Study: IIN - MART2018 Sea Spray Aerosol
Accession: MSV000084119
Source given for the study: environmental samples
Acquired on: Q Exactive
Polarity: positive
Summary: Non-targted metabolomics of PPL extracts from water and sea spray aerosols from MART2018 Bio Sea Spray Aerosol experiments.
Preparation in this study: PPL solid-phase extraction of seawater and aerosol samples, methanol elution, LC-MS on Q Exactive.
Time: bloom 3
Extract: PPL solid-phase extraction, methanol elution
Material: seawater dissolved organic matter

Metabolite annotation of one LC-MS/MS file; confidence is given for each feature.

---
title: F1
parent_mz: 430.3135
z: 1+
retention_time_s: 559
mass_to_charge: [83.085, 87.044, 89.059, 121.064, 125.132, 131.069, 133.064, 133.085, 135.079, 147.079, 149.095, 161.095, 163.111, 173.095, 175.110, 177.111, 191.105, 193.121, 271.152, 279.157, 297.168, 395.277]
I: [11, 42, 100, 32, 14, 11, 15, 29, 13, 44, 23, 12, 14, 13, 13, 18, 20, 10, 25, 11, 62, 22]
annotation: ["C6H11+", "C4H7O2+", null, "C8H9O+", "C9H17+", "C6H11O3+", "C9H9O+", null, "C9H11O+", "C10H11O+", "C10H13O+", "C11H13O+", "C11H15O+", "C12H13O+", "C12H15O+", null, "C12H15O2+", "C12H17O2+", "C14H23O5+", null, null, "C23H39O5+ (H2O + NH3 lost)"]
Interpretation: Likely formula C23H40O6 ([M+NH4]+, ion C23H44NO6+). Confidence 0.99.

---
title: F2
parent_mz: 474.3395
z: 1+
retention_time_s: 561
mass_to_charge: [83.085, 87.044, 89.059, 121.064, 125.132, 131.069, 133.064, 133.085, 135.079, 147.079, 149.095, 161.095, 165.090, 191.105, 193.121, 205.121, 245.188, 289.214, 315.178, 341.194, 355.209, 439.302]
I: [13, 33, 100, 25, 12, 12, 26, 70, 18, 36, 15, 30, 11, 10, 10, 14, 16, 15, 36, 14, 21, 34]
annotation: ["C6H11+", "C4H7O2+", null, "C8H9O+", "C9H17+", "C6H11O3+", "C9H9O+", null, "C9H11O+", "C10H11O+", "C10H13O+", "C11H13O+", "C10H13O2+", "C12H15O2+", "C12H17O2+", "C13H17O2+", "C17H25O+", null, "C16H27O6+", null, null, "C25H43O6+ (H2O + NH3 lost)"]
Interpretation: Likely formula C25H44O7 ([M+NH4]+, ion C25H48NO7+). Class: Benzene and substituted derivatives. Confidence 0.99.

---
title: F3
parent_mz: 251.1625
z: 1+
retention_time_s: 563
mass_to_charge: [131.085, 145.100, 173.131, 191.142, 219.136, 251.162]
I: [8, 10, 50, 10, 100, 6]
annotation: ["C10H11+", "C11H13+", "C13H17+ (C2H6O3 lost)", "C13H19O+ (C2H4O2 lost)", "C14H19O2+ (CH4O lost)", "precursor"]
Interpretation: Likely formula C15H22O3 ([M+H]+, ion C15H23O3+). Confidence 0.96.
Chance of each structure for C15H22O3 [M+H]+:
C=C1C2CCC(C)(C)C1CCC(=O)C2C(=O)OC 0.06
3-(2-adamantyl)-2-(methoxymethyl)prop-2-enoic acid, COCC(=CC1C2CC3CC(C2)CC1C3)C(=O)O 0.04
something else 0.90

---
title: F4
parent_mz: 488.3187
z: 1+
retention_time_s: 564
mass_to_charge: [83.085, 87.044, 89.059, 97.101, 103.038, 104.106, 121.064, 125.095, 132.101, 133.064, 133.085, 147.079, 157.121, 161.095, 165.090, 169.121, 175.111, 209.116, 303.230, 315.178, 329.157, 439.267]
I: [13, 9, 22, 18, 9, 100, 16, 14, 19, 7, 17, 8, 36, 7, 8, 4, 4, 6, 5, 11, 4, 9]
annotation: ["C6H11+", "C4H7O2+", "C4H9O2+", "C7H13+", "C4H7O3+", null, "C8H9O+", "C8H13O+", null, "C9H9O+", "C6H13O3+", "C10H11O+", "C9H17O2+", "C11H13O+", "C10H13O2+", "C10H17O2+", "C12H15O+", "C12H17O3+", null, "C16H27O6+", "C16H25O7+", "C24H39O7+ (CH7NO lost)"]
Interpretation: Best ion formula, uncertain: C25H46NO8+. Confidence 0.72.

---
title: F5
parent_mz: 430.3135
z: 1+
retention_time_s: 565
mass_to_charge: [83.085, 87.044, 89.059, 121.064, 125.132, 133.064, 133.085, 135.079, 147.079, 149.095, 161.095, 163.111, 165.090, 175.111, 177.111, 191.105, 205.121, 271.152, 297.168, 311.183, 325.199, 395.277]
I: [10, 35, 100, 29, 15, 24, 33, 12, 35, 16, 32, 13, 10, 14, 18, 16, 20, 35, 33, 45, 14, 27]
annotation: ["C6H11+", "C4H7O2+", null, "C8H9O+", "C9H17+", "C9H9O+", null, "C9H11O+", "C10H11O+", "C10H13O+", "C11H13O+", "C11H15O+", "C10H13O2+", "C12H15O+", null, "C12H15O2+", "C13H17O2+", "C14H23O5+", null, null, null, "C23H39O5+ (H2O + NH3 lost)"]
Interpretation: Likely formula C23H40O6 ([M+NH4]+, ion C23H44NO6+). Confidence 0.99.

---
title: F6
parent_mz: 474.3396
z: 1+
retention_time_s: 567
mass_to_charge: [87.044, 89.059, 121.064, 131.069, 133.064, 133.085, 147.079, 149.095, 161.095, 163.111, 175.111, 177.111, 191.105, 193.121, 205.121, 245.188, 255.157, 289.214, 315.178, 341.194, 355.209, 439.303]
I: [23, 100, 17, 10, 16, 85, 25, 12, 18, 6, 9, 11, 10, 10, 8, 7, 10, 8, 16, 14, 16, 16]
annotation: ["C4H7O2+", null, "C8H9O+", "C6H11O3+", "C9H9O+", null, "C10H11O+", "C10H13O+", "C11H13O+", "C11H15O+", "C12H15O+", null, "C12H15O2+", "C12H17O2+", "C13H17O2+", "C17H25O+", "C14H23O4+", null, "C16H27O6+", null, null, "C25H43O6+ (H2O + NH3 lost)"]
Interpretation: Likely formula C25H44O7 ([M+NH4]+, ion C25H48NO7+). Class: Benzene and substituted derivatives. Confidence 0.99.

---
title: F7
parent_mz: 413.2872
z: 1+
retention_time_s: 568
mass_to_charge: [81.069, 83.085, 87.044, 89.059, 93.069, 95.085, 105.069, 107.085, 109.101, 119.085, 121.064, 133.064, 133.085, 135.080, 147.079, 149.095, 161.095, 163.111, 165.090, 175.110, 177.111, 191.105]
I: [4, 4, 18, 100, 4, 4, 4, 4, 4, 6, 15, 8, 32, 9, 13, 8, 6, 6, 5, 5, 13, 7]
annotation: [null, "C6H11+", "C4H7O2+", null, "C7H9+", null, "C8H9+", "C8H11+", null, "C9H11+", "C8H9O+", "C9H9O+", null, "C9H11O+", "C10H11O+", "C10H13O+", "C11H13O+", "C11H15O+", "C10H13O2+", "C12H15O+", null, "C12H15O2+"]
Interpretation: Likely formula C23H40O6 ([M+H]+, ion C23H41O6+). Confidence 0.97.

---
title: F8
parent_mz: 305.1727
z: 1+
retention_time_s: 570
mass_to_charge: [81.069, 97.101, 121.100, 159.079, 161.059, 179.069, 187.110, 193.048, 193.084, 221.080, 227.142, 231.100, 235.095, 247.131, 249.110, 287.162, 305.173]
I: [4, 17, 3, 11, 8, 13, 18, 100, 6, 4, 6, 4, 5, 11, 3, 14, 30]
annotation: [null, "C7H13+", null, "C11H11O+", "C10H9O2+", "C10H11O3+", "C13H15O+", "C10H9O4+", "C11H13O3+", null, "C16H19O+ (C2H6O3 lost)", null, "C13H15O4+ (C5H10 lost)", "C15H19O3+ (C3H6O lost)", null, "C18H23O3+ (H2O lost)", "precursor"]
Interpretation: Ion formula C18H25O4+; adduct and structure open. Confidence 0.98.

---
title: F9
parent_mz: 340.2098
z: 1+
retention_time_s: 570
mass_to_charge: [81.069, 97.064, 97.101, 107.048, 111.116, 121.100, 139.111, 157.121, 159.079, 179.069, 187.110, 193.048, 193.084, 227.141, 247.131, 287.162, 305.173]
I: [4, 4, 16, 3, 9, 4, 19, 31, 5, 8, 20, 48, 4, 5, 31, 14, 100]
annotation: ["C6H9+", null, "C7H13+", null, "C8H15+", null, "C9H15O+", "C9H17O2+", "C11H11O+", "C10H11O3+", "C13H15O+", null, "C11H13O3+", "C16H19O+", "C15H19O3+ (C3H11NO2 lost)", "C18H23O3+ (2 H2O + NH3 lost)", "C18H25O4+ (H2O + NH3 lost)"]
Interpretation: Likely formula C18H26O5 ([M+NH4]+, ion C18H30NO5+). Confidence 0.99.

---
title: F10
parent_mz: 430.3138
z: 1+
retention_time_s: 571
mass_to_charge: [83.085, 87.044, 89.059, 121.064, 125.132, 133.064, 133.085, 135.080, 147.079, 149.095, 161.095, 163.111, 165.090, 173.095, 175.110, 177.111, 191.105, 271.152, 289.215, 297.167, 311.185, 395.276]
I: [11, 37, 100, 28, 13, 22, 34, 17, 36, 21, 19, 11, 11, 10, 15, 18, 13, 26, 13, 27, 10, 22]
annotation: ["C6H11+", "C4H7O2+", null, "C8H9O+", "C9H17+", "C9H9O+", null, "C9H11O+", "C10H11O+", "C10H13O+", "C11H13O+", "C11H15O+", "C10H13O2+", "C12H13O+", "C12H15O+", null, "C12H15O2+", "C14H23O5+", null, null, null, "C23H39O5+ (H2O + NH3 lost)"]
Interpretation: Likely formula C23H40O6 ([M+NH4]+, ion C23H44NO6+). Confidence 0.98.

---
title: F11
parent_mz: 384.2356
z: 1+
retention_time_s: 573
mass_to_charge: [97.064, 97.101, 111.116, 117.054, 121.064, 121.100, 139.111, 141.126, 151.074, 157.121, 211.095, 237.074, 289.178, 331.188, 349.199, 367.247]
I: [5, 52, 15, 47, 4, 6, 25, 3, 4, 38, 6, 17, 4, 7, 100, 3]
annotation: ["C6H9O+", "C7H13+", "C8H15+", "C5H9O3+", null, "C9H13+", "C9H15O+", null, "C9H11O2+", "C9H17O2+", "C11H15O4+", null, null, "C20H27O4+ (2 H2O + NH3 lost)", "C20H29O5+ (H2O + NH3 lost)", null]
Interpretation: Likely formula C20H30O6 ([M+NH4]+, ion C20H34NO6+). Confidence 0.98.

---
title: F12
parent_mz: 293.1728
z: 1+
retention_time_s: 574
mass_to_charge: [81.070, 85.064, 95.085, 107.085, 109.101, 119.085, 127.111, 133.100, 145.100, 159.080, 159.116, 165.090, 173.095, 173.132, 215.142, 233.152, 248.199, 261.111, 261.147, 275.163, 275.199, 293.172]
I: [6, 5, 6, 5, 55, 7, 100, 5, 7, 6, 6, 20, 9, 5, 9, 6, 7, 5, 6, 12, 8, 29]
annotation: ["C6H9+", "C5H9O+", "C7H11+", "C8H11+", "C8H13+", "C9H11+", "C8H15O+", "C10H13+", "C11H13+", "C11H11O+", "C12H15+", "C10H13O2+", "C12H13O+", "C13H17+", "C15H19O+ (C2H6O3 lost)", "C15H21O2+ (C2H4O2 lost)", null, null, "C16H21O3+ (CH4O lost)", "C17H23O3+ (H2O lost)", null, "precursor"]
Interpretation: Best ion formula, uncertain: C17H25O4+. This ion alone may not settle the call. Confidence 0.89.

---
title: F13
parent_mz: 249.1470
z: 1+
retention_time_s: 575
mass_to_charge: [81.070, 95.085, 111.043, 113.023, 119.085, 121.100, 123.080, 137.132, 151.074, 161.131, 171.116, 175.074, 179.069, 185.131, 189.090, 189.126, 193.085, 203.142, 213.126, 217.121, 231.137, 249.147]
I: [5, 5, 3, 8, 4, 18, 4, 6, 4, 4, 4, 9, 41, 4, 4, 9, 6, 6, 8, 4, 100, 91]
annotation: ["C6H9+", "C7H11+", null, "C5H5O3+", null, "C9H13+", null, "C10H17+", "C9H11O2+ (C6H10O lost)", null, "C13H15+ (C2H6O3 lost)", "C11H11O2+ (C4H10O lost)", "C10H11O3+ (C5H10 lost)", null, null, "C13H17O+ (C2H4O2 lost)", "C11H13O3+ (C4H8 lost)", "C14H19O+ (CH2O2 lost)", "C15H17O+ (2 H2O lost)", "C14H17O2+ (CH4O lost)", "C15H19O2+ (H2O lost)", "precursor"]
Interpretation: Likely formula C15H20O3 ([M+H]+, ion C15H21O3+). Confidence 0.77.

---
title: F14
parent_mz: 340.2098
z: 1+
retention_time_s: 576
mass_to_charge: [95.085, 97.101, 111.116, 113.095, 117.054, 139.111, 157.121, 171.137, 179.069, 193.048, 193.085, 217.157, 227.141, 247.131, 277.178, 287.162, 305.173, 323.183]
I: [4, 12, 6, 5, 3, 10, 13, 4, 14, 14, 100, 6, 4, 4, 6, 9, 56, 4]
annotation: [null, "C7H13+", "C8H15+", "C7H13O+", null, "C9H15O+", "C9H17O2+", null, "C10H11O3+", null, "C11H13O3+", "C15H21O+", null, null, "C17H25O3+ (CH5NO2 lost)", "C18H23O3+ (2 H2O + NH3 lost)", "C18H25O4+ (H2O + NH3 lost)", "C18H27O5+ (NH3 lost)"]
Interpretation: Ion formula C18H30NO5+; adduct and structure open. Confidence 1.00.

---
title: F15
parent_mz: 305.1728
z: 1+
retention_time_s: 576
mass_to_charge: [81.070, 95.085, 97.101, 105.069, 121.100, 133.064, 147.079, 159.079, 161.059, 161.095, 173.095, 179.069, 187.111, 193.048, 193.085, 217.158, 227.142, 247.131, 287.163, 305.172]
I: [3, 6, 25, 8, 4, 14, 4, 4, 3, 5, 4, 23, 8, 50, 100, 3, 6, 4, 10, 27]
annotation: [null, "C7H11+", "C7H13+", "C8H9+", "C9H13+", "C9H9O+", null, "C11H11O+", null, "C11H13O+", "C12H13O+", "C10H11O3+", "C13H15O+", "C10H9O4+", "C11H13O3+", null, "C16H19O+ (C2H6O3 lost)", null, "C18H23O3+ (H2O lost)", "precursor"]
Interpretation: Ion formula C18H25O4+; adduct and structure open. Confidence 0.99.

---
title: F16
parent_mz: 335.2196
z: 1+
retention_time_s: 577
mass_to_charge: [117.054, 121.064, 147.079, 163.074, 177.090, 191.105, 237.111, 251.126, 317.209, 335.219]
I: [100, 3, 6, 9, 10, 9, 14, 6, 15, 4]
annotation: ["C5H9O3+", null, "C10H11O+", "C10H11O2+", "C11H13O2+", "C12H15O2+", "C13H17O4+ (C7H14 lost)", "C14H19O4+ (C6H12 lost)", "C20H29O3+ (H2O lost)", "precursor"]
Interpretation: Ion formula C20H31O4+; adduct and structure open. Confidence 1.00.

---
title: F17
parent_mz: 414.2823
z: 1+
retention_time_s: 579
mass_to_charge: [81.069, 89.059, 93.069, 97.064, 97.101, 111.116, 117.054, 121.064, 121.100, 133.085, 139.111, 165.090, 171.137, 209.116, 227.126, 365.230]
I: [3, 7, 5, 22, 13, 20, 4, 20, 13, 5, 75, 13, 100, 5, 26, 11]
annotation: [null, null, "C7H9+", "C6H9O+", "C7H13+", "C8H15+", null, "C8H9O+", "C9H13+", null, "C9H15O+", "C10H13O2+", "C10H19O2+", "C12H17O3+", "C12H19O4+", "C21H33O5+ (CH7NO lost)"]
Interpretation: Ion formula C22H40NO6+; adduct and structure open. Confidence 1.00.

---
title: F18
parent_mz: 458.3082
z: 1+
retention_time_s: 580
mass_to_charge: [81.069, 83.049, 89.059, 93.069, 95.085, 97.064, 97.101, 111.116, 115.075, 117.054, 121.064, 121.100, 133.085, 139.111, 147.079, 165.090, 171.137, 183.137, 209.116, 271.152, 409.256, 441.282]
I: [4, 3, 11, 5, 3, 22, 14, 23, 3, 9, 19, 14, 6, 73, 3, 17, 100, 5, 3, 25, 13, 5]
annotation: [null, null, null, "C7H9+", null, "C6H9O+", "C7H13+", "C8H15+", null, "C5H9O3+", "C8H9O+", "C9H13+", null, "C9H15O+", null, "C10H13O2+", "C10H19O2+", "C11H19O2+", null, "C14H23O5+", "C23H37O6+ (CH7NO lost)", "C24H41O7+ (NH3 lost)"]
Interpretation: Likely formula C24H40O7 ([M+NH4]+, ion C24H44NO7+). Confidence 0.99.

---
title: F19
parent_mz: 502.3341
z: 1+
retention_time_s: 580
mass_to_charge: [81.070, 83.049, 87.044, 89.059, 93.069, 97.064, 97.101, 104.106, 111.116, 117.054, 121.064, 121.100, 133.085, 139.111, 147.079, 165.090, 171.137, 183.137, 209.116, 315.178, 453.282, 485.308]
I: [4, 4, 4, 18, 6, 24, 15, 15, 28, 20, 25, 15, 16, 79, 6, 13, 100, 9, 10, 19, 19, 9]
annotation: [null, null, "C4H7O2+", "C4H9O2+", "C7H9+", "C6H9O+", "C7H13+", null, "C8H15+", "C5H9O3+", "C8H9O+", "C9H13+", "C6H13O3+", "C9H15O+", "C10H11O+", "C10H13O2+", "C10H19O2+", "C11H19O2+", "C12H17O3+", "C16H27O6+", "C25H41O7+ (CH7NO lost)", "C26H45O8+ (NH3 lost)"]
Interpretation: Ion formula C26H48NO8+; adduct and structure open. Confidence 1.00.

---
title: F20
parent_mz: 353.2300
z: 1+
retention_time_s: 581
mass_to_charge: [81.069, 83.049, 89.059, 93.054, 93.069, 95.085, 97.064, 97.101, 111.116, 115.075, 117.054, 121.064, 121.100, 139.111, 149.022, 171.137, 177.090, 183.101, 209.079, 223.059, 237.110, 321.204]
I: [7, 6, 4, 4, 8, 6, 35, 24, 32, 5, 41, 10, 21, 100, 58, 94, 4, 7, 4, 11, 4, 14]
annotation: ["C6H9+", "C5H7O+", null, "C3H9O3+", "C7H9+", "C7H11+", "C6H9O+", "C7H13+", "C8H15+", "C6H11O2+", "C5H9O3+", "C8H9O+", "C9H13+", "C9H15O+", "C8H5O3+", "C10H19O2+", null, "C10H15O3+", null, null, null, "C19H29O4+ (CH4O lost)"]
Interpretation: Likely formula C20H32O5 ([M+H]+, ion C20H33O5+). Confidence 0.99.

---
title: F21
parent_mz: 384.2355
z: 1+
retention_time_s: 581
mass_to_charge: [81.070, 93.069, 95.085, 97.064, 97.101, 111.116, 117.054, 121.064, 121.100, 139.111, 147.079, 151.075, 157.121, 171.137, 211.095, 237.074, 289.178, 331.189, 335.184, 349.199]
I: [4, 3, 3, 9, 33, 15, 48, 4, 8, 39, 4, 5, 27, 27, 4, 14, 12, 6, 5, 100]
annotation: ["C6H9+", null, null, "C6H9O+", "C7H13+", "C8H15+", "C5H9O3+", null, "C9H13+", "C9H15O+", null, "C9H11O2+", "C9H17O2+", "C10H19O2+", "C11H15O4+", null, "C18H25O3+ (C2H9NO3 lost)", "C20H27O4+ (2 H2O + NH3 lost)", "C19H27O5+ (CH7NO lost)", "C20H29O5+ (H2O + NH3 lost)"]
Interpretation: Likely formula C20H30O6 ([M+NH4]+, ion C20H34NO6+). Confidence 0.98.

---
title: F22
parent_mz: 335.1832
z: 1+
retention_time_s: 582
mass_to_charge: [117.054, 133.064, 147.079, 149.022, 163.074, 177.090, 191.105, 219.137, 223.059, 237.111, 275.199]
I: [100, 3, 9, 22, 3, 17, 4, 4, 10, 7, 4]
annotation: ["C5H9O3+", null, "C10H11O+", "C8H5O3+", null, "C11H13O2+", "C12H15O2+", null, "C11H11O5+", "C13H17O4+ (C6H10O lost)", null]
Interpretation: The ion is best explained as C19H27O5+.

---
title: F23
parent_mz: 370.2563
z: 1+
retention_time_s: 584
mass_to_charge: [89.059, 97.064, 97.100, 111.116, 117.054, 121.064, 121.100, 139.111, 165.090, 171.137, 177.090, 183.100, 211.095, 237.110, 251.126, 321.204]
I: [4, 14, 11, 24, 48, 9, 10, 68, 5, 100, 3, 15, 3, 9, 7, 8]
annotation: [null, "C6H9O+", "C7H13+", "C8H15+", "C5H9O3+", "C8H9O+", "C9H13+", "C9H15O+", "C10H13O2+", "C10H19O2+", null, "C10H15O3+", null, null, null, "C19H29O4+ (CH7NO lost)"]
Interpretation: Ion formula C20H36NO5+; adduct and structure open. Confidence 1.00.

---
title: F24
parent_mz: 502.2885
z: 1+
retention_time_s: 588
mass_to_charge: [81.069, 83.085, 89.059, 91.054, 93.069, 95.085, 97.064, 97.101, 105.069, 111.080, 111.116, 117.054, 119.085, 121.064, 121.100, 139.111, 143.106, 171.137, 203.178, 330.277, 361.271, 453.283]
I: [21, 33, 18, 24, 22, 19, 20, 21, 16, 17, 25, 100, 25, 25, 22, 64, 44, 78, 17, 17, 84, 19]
annotation: ["C6H9+", "C6H11+", null, "C7H7+", "C7H9+", "C7H11+", "C6H9O+", "C7H13+", "C8H9+", "C7H11O+", "C8H15+", "C5H9O3+", "C9H11+", "C8H9O+", "C9H13+", "C9H15O+", "C8H15O2+", "C10H19O2+", "C15H23+", "C22H36NO+", "C23H37O3+", null]
Interpretation: [M+H]+ of LPE 20:4, C25H44NO7P (rule-based lipid annotation). The chain is known only by its carbons and double bonds.

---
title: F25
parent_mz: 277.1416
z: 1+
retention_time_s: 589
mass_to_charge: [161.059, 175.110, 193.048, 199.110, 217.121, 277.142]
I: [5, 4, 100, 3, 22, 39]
annotation: ["C10H9O2+", null, "C10H9O4+ (C6H12 lost)", null, "C14H17O2+ (C2H4O2 lost)", "precursor"]
Interpretation: Ion formula C16H21O4+; adduct and structure open. Confidence 0.98.
